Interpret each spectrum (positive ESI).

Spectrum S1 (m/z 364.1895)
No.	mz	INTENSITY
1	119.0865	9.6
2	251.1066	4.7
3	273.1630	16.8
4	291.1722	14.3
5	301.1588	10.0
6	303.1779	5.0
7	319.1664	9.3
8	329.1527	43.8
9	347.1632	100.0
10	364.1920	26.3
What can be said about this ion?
Composition C23H26NO3+; not identified further. tR 0.8 min.
Peaks:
- m/z 364.1920 C23H26NO3+ precursor
- m/z 347.1632 C23H23O3+ (NH3 lost)
- m/z 329.1527 C23H21O2+ (H2O + NH3 lost)
- m/z 301.1588 C22H21O+ (CH5NO2 lost)
- m/z 273.1630 C21H21+ (C2H5NO3 lost)
- m/z 251.1066 C17H15O2+
- m/z 119.0865 C9H11+

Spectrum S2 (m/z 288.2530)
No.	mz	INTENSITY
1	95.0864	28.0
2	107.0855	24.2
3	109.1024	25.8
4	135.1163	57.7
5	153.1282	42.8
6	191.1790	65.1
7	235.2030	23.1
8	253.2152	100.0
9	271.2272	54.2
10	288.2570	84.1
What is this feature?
Composition C16H34NO3+; not identified further. tR 0.9 min.
Peaks:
- m/z 288.2570 C16H34NO3+ precursor
- m/z 271.2272 C16H31O3+ (NH3 lost)
- m/z 253.2152 C16H29O2+ (H2O + NH3 lost)
- m/z 191.1790 C14H23+ (C2H11NO3 lost)
- m/z 153.1282 C10H17O+
- m/z 135.1163 C10H15+
- m/z 109.1024 C8H13+
- m/z 107.0855 C8H11+
- m/z 95.0864 C7H11+

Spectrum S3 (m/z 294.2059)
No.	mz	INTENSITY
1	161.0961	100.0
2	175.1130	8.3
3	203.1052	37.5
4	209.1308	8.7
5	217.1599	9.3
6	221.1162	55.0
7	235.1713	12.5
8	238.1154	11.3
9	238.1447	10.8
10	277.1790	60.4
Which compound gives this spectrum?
Composition C17H28NO3+; not identified further. tR 1.0 min.
Peaks:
- m/z 277.1790 C17H25O3+ (NH3 lost)
- m/z 238.1447 C13H20NO3+ (C4H8 lost)
- m/z 221.1162 C13H17O3+ (C4H11N lost)
- m/z 217.1599 C15H21O+ (C2H7NO2 lost)
- m/z 175.1130 C12H15O+
- m/z 161.0961 C11H13O+

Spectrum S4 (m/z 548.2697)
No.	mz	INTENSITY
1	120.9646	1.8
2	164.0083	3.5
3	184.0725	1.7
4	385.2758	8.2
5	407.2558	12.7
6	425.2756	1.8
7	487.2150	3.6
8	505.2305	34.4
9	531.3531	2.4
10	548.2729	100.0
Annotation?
Composition C27H44NNaO7P+; not identified further. Class: Glycerophospholipids. tR 1.2 min.
Peaks:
- m/z 548.2729 C27H44NNaO7P+ precursor
- m/z 505.2305 C25H39NaO7P+ (C2H5N lost)
- m/z 407.2558 C25H36NaO3+
- m/z 385.2758 C25H37O3+
- m/z 164.0083 C2H8NNaO4P+

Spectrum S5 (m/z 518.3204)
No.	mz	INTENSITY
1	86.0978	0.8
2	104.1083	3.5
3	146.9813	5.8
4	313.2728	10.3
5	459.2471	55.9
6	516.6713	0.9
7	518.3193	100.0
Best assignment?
Composition C24H50NNaO7P+; not identified further. Class: Glycerophospholipids. tR 1.5 min.
Peaks:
- m/z 518.3193 C24H50NNaO7P+ precursor
- m/z 459.2471 C21H41NaO7P+ (C3H9N lost)
- m/z 313.2728 C19H37O3+
- m/z 146.9813 C2H5NaO4P+

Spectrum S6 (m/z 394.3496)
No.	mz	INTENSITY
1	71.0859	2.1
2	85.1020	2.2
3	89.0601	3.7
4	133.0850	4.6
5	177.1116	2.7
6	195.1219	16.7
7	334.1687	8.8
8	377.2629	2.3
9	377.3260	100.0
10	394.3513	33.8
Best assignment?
Likely formula C21H44O5 ([M+NH4]+, ion C21H48NO5+). Class: Organooxygen compounds. tR 1.8 min.
Chance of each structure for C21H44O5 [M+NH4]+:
- 2-[2-[2-(2-tridecoxyethoxy)ethoxy]ethoxy]ethanol, CCCCCCCCCCCCCOCCOCCOCCOCCO 0.17
- 2-[2-[2-[2-(11-methyldodecoxy)ethoxy]ethoxy]ethoxy]ethanol, CC(C)CCCCCCCCCCOCCOCCOCCOCCO 0.03
- something else 0.80
Peaks:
- m/z 394.3513 C21H48NO5+ precursor
- m/z 377.3260 C21H45O5+ (NH3 lost)
- m/z 195.1219 C8H19O5+

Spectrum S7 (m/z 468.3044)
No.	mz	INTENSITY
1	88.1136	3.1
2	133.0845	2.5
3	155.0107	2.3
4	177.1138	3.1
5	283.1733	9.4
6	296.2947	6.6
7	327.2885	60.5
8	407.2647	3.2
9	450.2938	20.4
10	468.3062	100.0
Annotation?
[M+H]+ of LPE 17:0, C22H46NO7P (rule-based lipid annotation). tR 2.0 min.
Peaks:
- m/z 468.3062 C22H47NO7P+ precursor
- m/z 327.2885 C20H39O3+
- m/z 296.2947 C19H38NO+

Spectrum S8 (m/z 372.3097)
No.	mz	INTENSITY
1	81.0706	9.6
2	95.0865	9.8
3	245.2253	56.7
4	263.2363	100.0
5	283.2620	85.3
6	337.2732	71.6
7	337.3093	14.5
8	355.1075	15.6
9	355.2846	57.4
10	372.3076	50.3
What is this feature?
Composition C21H42NO4+; not identified further. tR 2.2 min.
Peaks:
- m/z 372.3076 C21H42NO4+ precursor
- m/z 355.2846 C21H39O4+ (NH3 lost)
- m/z 337.2732 C21H37O3+ (H2O + NH3 lost)
- m/z 283.2620 C18H35O2+ (C3H7NO2 lost)
- m/z 263.2363 C18H31O+
- m/z 245.2253 C18H29+
- m/z 95.0865 C7H11+
- m/z 81.0706 C6H9+

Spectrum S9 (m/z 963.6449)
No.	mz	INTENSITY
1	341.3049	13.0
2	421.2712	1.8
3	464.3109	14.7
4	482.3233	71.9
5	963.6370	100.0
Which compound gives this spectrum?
Composition C46H97N2O14P2+; not identified further. Class: Glycerophospholipids. tR 2.5 min.
Peaks:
- m/z 963.6370 C46H97N2O14P2+ precursor
- m/z 482.3233 C23H49NO7P+
- m/z 341.3049 C21H41O3+

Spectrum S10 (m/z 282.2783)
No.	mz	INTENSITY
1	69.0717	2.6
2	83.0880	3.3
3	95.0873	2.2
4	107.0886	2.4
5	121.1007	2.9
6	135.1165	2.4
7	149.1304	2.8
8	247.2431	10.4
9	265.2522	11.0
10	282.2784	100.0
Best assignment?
Likely formula C18H35NO ([M+H]+, ion C18H36NO+). Class: Fatty Acyls. tR 2.7 min.
Peaks:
- m/z 282.2784 C18H36NO+ precursor
- m/z 265.2522 C18H33O+ (NH3 lost)
- m/z 247.2431 C18H31+ (H2O + NH3 lost)
- m/z 135.1165 C10H15+
- m/z 121.1007 C9H13+

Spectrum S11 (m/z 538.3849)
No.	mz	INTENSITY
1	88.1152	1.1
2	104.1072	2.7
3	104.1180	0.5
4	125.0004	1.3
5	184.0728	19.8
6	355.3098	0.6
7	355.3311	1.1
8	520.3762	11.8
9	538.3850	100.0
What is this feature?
LPC 19:0, C27H56NO7P, [M+H]+; lysophosphatidylcholine by its class-specific fragments. Branching and the place of the chain on the backbone are not determined. tR 2.7 min.
Peaks:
- m/z 538.3850 C27H57NO7P+ precursor
- m/z 520.3762 C27H55NO6P+ (H2O lost)
- m/z 184.0728 C5H15NO4P+
- m/z 125.0004 C2H6O4P+
- m/z 104.1072 C5H14NO+

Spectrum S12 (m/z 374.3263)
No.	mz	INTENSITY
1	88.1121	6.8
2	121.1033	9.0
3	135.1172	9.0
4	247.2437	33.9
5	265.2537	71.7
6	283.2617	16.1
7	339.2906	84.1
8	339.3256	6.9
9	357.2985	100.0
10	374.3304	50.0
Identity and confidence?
Composition C21H44NO4+; not identified further. Class: Glycerolipids. tR 2.9 min.
Peaks:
- m/z 374.3304 C21H44NO4+ precursor
- m/z 357.2985 C21H41O4+ (NH3 lost)
- m/z 339.2906 C21H39O3+ (H2O + NH3 lost)
- m/z 283.2617 C18H35O2+ (C3H9NO2 lost)
- m/z 265.2537 C18H33O+
- m/z 247.2437 C18H31+
- m/z 135.1172 C10H15+

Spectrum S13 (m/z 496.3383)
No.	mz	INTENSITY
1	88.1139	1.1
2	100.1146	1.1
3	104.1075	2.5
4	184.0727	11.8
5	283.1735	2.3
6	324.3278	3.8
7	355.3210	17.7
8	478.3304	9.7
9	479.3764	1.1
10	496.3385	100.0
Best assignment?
Composition C24H51NO7P+; not identified further. Class: Glycerophospholipids. tR 2.9 min.
Peaks:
- m/z 496.3385 C24H51NO7P+ precursor
- m/z 478.3304 C24H49NO6P+ (H2O lost)
- m/z 355.3210 C22H43O3+
- m/z 324.3278 C21H42NO+
- m/z 184.0727 C5H15NO4P+
- m/z 104.1075 C5H14NO+

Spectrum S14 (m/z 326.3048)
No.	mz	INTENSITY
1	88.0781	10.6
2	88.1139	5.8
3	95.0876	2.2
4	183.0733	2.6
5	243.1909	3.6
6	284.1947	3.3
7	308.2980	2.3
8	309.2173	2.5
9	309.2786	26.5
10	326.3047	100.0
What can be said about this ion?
Composition C20H40NO2+; not identified further. tR 3.0 min.
Peaks:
- m/z 326.3047 C20H40NO2+ precursor
- m/z 309.2786 C20H37O2+ (NH3 lost)

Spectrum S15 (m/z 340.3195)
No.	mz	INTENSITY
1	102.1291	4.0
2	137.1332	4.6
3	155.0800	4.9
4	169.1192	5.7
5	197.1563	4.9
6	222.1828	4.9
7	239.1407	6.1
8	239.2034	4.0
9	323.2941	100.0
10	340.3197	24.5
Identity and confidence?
Composition C21H42NO2+; not identified further. tR 3.4 min.
Peaks:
- m/z 340.3197 C21H42NO2+ precursor
- m/z 323.2941 C21H39O2+ (NH3 lost)
- m/z 137.1332 C10H17+

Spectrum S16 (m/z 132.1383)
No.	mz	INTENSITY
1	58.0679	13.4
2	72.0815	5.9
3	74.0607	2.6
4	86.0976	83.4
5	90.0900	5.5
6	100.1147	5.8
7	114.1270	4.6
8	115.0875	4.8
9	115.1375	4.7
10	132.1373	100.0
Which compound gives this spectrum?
Likely formula C7H17NO ([M+H]+, ion C7H18NO+). Class: Organonitrogen compounds. tR 3.4 min.
Peaks:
- m/z 132.1373 C7H18NO+ precursor
- m/z 114.1270 C7H16N+ (H2O lost)
- m/z 86.0976 C5H12N+ (C2H6O lost)
- m/z 72.0815 C4H10N+ (C3H8O lost)

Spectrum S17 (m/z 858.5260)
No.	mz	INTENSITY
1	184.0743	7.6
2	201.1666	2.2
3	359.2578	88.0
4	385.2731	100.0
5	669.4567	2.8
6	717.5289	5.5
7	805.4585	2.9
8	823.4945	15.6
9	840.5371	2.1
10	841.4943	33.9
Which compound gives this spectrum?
Tentative composition C48H77NO10P+. tR 4.1 min.
Peaks:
- m/z 823.4945 C48H72O9P+ (H2O + NH3 lost)
- m/z 359.2578 C23H35O3+
- m/z 184.0743 C5H15NO4P+

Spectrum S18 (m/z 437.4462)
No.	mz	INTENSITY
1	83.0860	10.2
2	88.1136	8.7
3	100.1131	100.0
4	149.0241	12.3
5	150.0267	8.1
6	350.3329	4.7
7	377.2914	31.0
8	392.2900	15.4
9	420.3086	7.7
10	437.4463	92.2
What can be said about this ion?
Likely formula C28H56N2O ([M+H]+, ion C28H57N2O+). tR 4.5 min.
Peaks:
- m/z 437.4463 C28H57N2O+ precursor
- m/z 100.1131 C6H14N+
- m/z 83.0860 C6H11+

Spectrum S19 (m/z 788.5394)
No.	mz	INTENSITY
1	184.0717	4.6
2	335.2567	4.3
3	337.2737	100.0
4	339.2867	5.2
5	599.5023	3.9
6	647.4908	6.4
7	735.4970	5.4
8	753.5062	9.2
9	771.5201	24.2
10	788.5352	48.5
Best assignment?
Likely formula C42H75O10P ([M+NH4]+, ion C42H79NO10P+). Class: Glycerophospholipids. tR 4.7 min.
Peaks:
- m/z 788.5352 C42H79NO10P+ precursor
- m/z 771.5201 C42H76O10P+ (NH3 lost)
- m/z 753.5062 C42H74O9P+ (H2O + NH3 lost)
- m/z 735.4970 C42H72O8P+ (2 H2O + NH3 lost)
- m/z 647.4908 C39H67O7+
- m/z 337.2737 C21H37O3+
- m/z 335.2567 C21H35O3+

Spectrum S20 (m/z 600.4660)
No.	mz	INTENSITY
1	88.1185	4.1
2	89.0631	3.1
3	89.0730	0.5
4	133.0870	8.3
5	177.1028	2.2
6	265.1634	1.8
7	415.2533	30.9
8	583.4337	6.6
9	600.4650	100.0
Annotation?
[M+NH4]+ of C30H62O10: Polidocanol, CCCCCCCCCCCCOCCOCCOCCOCCOCCOCCOCCOCCOCCO, or an isomer much like it. Class: Organooxygen compounds. tR 4.8 min.
Chance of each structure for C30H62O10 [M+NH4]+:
- Polidocanol, CCCCCCCCCCCCOCCOCCOCCOCCOCCOCCOCCOCCOCCO 0.41
- something else 0.59
Peaks:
- m/z 600.4650 C30H66NO10+ precursor
- m/z 415.2533 C18H39O10+
- m/z 265.1634 C12H25O6+
- m/z 133.0870 C6H13O3+

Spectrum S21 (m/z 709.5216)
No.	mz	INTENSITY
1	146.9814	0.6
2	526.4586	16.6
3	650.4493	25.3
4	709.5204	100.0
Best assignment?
[M+Na]+ of SM 33:2;O2, C38H75N2O6P. tR 5.0 min.
Peaks:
- m/z 709.5204 C38H75N2NaO6P+ precursor
- m/z 650.4493 C35H66NNaO6P+ (C3H9N lost)

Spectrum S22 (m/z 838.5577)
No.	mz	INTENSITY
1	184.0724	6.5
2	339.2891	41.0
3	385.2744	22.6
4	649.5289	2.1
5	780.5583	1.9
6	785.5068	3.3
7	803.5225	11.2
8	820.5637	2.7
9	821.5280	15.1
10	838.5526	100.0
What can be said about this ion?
C46H77O10P, [M+NH4]+: BMP 18:1_22:6 or an isomer (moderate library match). Chain lengths come from the fragments; sn-positions and double-bond positions are open. Class: bis(monoacylglycero)phosphate (or its isomer PG). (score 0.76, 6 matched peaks). tR 5.0 min.
Peaks:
- m/z 838.5526 C46H81NO10P+ precursor
- m/z 339.2891 C21H39O3+
- m/z 184.0724 C5H15NO4P+

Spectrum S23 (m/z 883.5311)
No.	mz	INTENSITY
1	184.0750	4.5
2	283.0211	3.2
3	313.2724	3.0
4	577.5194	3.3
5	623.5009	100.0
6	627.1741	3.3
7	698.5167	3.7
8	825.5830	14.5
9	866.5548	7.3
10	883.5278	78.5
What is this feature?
Likely formula C47H79O13P ([M+H]+, ion C47H80O13P+). Class: Glycerophospholipids. tR 5.1 min.

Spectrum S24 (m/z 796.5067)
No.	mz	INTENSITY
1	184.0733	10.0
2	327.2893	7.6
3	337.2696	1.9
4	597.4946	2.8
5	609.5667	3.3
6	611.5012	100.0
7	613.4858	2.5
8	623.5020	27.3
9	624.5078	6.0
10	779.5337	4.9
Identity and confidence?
Lipid: PS 37:5 (C43H74NO10P, [M+H]+). Sum composition; the individual chains are not resolved. tR 5.1 min.
Peaks:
- m/z 327.2893 C20H39O3+

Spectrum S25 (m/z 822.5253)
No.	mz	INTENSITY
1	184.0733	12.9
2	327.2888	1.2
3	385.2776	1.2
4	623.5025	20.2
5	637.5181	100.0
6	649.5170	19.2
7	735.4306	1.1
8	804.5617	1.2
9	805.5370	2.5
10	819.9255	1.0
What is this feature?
PS 39:6, C45H76NO10P, [M+H]+; phosphatidylserine by its class-specific fragments. tR 5.5 min.

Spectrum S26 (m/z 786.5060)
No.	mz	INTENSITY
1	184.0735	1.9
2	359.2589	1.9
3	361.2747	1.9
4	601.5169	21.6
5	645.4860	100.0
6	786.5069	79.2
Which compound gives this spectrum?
Lipid: PE 40:9 (C45H72NO8P, [M+H]+). Only the total of carbons and double bonds is known. tR 5.5 min.
Peaks:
- m/z 786.5069 C45H73NO8P+ precursor
- m/z 601.5169 C39H69O4+

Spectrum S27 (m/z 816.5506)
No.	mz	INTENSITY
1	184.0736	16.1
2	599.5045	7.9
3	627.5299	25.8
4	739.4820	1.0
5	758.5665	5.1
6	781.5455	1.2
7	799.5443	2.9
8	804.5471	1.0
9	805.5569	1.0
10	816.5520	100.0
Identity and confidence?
Formula only (level 4): ion C47H79NO8P+; adduct uncertain. tR 5.6 min.
Peaks:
- m/z 816.5520 C47H79NO8P+ precursor
- m/z 599.5045 C39H67O4+
- m/z 184.0736 C5H15NO4P+

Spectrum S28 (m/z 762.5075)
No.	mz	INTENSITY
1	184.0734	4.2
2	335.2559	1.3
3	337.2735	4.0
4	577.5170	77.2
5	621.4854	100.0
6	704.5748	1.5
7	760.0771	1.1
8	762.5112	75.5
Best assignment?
Level 3: PE 38:7 | C43H72NO8P | [M+H]+. tR 5.6 min.
Peaks:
- m/z 762.5112 C43H73NO8P+ precursor
- m/z 577.5170 C37H69O4+
- m/z 337.2735 C21H37O3+

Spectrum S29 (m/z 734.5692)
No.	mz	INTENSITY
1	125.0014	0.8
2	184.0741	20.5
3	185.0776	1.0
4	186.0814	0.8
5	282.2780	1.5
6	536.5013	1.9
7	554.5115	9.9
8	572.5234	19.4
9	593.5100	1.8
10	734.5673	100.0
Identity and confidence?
Lipid: PC 32:0 (C40H80NO8P, [M+H]+). Only the total of carbons and double bonds is known. tR 5.7 min.
Peaks:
- m/z 734.5673 C40H81NO8P+ precursor
- m/z 593.5100 C37H70O3P+
- m/z 572.5234 C34H70NO5+
- m/z 554.5115 C34H68NO4+
- m/z 536.5013 C34H66NO3+
- m/z 282.2780 C18H36NO+
- m/z 184.0741 C5H15NO4P+

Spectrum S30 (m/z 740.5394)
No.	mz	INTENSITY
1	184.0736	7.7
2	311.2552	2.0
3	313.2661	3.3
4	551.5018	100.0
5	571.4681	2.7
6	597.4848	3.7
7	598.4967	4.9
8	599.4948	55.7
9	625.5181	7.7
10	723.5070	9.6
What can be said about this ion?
PG 32:0, C38H75O10P, [M+NH4]+; phosphatidylglycerol (or its isomer BMP) by its class-specific fragments. tR 5.7 min.
Peaks:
- m/z 625.5181 C34H74O7P+
- m/z 598.4967 C35H69NO4P+
- m/z 551.5018 C35H67O4+

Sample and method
Sample origin: Mus musculus
Genotype: db/db
Enos background: +/+
Health: diabetic
Material: kidney
Project: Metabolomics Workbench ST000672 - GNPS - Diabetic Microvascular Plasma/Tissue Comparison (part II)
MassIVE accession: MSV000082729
